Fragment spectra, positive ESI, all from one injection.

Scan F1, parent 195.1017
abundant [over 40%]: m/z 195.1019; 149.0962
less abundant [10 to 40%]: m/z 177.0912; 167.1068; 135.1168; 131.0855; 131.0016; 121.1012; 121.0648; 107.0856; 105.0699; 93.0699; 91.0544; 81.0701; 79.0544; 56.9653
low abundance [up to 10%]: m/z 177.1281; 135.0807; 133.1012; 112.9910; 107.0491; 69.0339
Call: The ion is C11H15O3+. Confidence 1.00. Retention 2.6 min.
Assigned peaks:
  69.0339 = C4H5O+
  79.0544 = C6H7+
  81.0701 = C6H9+
  91.0544 = C7H7+
  93.0699 = C7H9+
  105.0699 = C8H9+
  107.0491 = C7H7O+
  107.0856 = C8H11+
  121.0648 = C8H9O+
  121.1012 = C9H13+
  131.0855 = C10H11+
  133.1012 = C10H13+
  135.0807 = C9H11O+
  149.0962 = C10H13O+
  167.1068 = C10H15O2+
  177.0912 = C11H13O2+
  195.1019 = precursor

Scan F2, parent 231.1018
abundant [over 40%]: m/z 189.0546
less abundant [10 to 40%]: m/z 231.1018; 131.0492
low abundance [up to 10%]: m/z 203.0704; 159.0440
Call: The ion is C14H15O3+. Class: Coumarins and derivatives. Confidence 1.00. Retention 2.6 min.
Assigned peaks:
  131.0492 = C9H7O+
  159.0440 = C10H7O2+
  189.0546 = C11H9O3+
  203.0704 = C12H11O3+
  231.1018 = precursor

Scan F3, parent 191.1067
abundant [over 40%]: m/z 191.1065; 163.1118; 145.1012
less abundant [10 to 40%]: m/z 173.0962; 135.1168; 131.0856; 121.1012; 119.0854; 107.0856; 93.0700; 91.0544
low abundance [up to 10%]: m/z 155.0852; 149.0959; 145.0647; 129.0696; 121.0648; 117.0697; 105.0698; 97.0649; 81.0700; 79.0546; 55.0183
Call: The ion is C12H15O2+. Confidence 1.00. Retention 2.5 min.
Candidates, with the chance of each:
  CCC=Cc1oc(O)c2c1CCC=C2 as [M+H]+, p=9%
  O=C1CC2CCC(=O)C2CC=CCCO1 as [M+H-H2O]+, p=5%
  O=C(O)CCCCCCC1=CC=CC1=O as [M+H-H2O]+ (in silico), p=4%
  none of these, p=82%
Assigned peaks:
  55.0183 = C3H3O+
  79.0546 = C6H7+
  81.0700 = C6H9+
  91.0544 = C7H7+
  93.0700 = C7H9+
  97.0649 = C6H9O+
  105.0698 = C8H9+
  107.0856 = C8H11+
  117.0697 = C9H9+
  119.0854 = C9H11+
  121.0648 = C8H9O+
  121.1012 = C9H13+
  129.0696 = C10H9+
  131.0856 = C10H11+
  135.1168 = C10H15+
  145.0647 = C10H9O+
  145.1012 = C11H13+
  149.0959 = C10H13O+
  155.0852 = C12H11+
  163.1118 = C11H15O+
  173.0962 = C12H13O+
  191.1065 = precursor

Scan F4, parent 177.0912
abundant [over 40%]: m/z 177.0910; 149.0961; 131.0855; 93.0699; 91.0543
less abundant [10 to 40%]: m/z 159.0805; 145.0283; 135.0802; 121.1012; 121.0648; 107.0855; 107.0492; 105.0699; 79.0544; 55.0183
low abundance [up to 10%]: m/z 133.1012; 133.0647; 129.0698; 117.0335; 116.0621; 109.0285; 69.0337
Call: The ion is C11H13O2+. Confidence 1.00. Retention 2.2 min.
Assigned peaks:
  55.0183 = C3H3O+
  69.0337 = C4H5O+
  79.0544 = C6H7+
  91.0543 = C7H7+
  93.0699 = C7H9+
  105.0699 = C8H9+
  107.0492 = C7H7O+
  107.0855 = C8H11+
  109.0285 = C6H5O2+
  117.0335 = C8H5O+
  121.0648 = C8H9O+
  121.1012 = C9H13+
  129.0698 = C10H9+
  131.0855 = C10H11+
  133.0647 = C9H9O+
  133.1012 = C10H13+
  135.0802 = C9H11O+
  149.0961 = C10H13O+
  159.0805 = C11H11O+
  177.0910 = precursor

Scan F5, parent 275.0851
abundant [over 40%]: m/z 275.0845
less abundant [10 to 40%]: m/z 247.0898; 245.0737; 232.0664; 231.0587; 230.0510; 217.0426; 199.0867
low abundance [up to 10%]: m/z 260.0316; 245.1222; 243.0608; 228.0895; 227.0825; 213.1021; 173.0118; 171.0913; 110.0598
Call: Tentative composition C14H15N2O2S+. Confidence 0.56. Retention 2.4 min.
Assigned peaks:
  110.0598 = C6H8NO+
  171.0913 = C11H11N2+
  199.0867 = C12H11N2O+
  213.1021 = C13H13N2O+
  217.0426 = C11H9N2OS+
  227.0825 = C13H11N2O2+
  228.0895 = C13H12N2O2+•
  230.0510 = C12H10N2OS+•
  231.0587 = C12H11N2OS+
  232.0664 = C12H12N2OS+•
  245.0737 = C13H13N2OS+
  247.0898 = C13H15N2OS+
  275.0845 = precursor

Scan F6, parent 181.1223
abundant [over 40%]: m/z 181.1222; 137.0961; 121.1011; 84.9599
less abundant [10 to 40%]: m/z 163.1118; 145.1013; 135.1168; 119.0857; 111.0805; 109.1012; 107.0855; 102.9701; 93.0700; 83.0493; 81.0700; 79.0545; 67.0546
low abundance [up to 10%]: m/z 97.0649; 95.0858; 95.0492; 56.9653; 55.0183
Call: The ion is C11H17O2+. Confidence 1.00. Retention 2.6 min.
Assigned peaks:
  55.0183 = C3H3O+
  67.0546 = C5H7+
  79.0545 = C6H7+
  81.0700 = C6H9+
  83.0493 = C5H7O+
  93.0700 = C7H9+
  95.0492 = C6H7O+
  95.0858 = C7H11+
  97.0649 = C6H9O+
  107.0855 = C8H11+
  109.1012 = C8H13+
  111.0805 = C7H11O+
  119.0857 = C9H11+
  121.1011 = C9H13+
  135.1168 = C10H15+
  137.0961 = C9H13O+
  145.1013 = C11H13+
  163.1118 = C11H15O+
  181.1222 = precursor

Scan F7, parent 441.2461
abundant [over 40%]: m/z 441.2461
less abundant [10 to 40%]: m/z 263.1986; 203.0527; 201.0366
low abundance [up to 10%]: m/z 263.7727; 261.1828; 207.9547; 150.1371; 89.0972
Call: C21H38NaO8+; most likely C21H38O8 as [M+Na]+. No structure assigned. Confidence 0.95. Retention 2.1 min.
Assigned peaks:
  201.0366 = C6H10NaO6+
  203.0527 = C6H12NaO6+
  261.1828 = C15H26NaO2+
  263.1986 = C15H28NaO2+
  441.2461 = precursor

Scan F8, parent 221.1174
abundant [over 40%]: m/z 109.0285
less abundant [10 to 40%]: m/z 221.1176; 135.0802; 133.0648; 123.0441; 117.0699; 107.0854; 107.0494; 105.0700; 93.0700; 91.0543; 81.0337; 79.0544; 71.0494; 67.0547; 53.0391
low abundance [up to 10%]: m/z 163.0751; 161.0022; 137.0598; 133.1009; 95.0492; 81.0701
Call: The ion is C13H17O3+. Confidence 1.00. Retention 2.6 min.
Candidates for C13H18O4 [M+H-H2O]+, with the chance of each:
  8-(5-formylfuran-2-yl)octanoic acid, O=Cc1ccc(CCCCCCCC(=O)O)o1, p=37%
  none of these, p=63%
Assigned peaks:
  53.0391 = C4H5+
  67.0547 = C5H7+
  71.0494 = C4H7O+
  79.0544 = C6H7+
  81.0337 = C5H5O+
  81.0701 = C6H9+
  91.0543 = C7H7+
  93.0700 = C7H9+
  95.0492 = C6H7O+
  105.0700 = C8H9+
  107.0494 = C7H7O+
  107.0854 = C8H11+
  109.0285 = C6H5O2+
  117.0699 = C9H9+
  123.0441 = C7H7O2+
  133.0648 = C9H9O+
  133.1009 = C10H13+
  135.0802 = C9H11O+
  137.0598 = C8H9O2+
  163.0751 = C10H11O2+
  221.1176 = precursor

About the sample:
Acquired on: Q Exactive
Preparation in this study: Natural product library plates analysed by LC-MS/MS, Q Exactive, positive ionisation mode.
Run details: material: natural product library plate; method: Q Exactive, positive mode
Dataset: NIH NPAC ACONN Natural Products - Q-Exactive - Positive
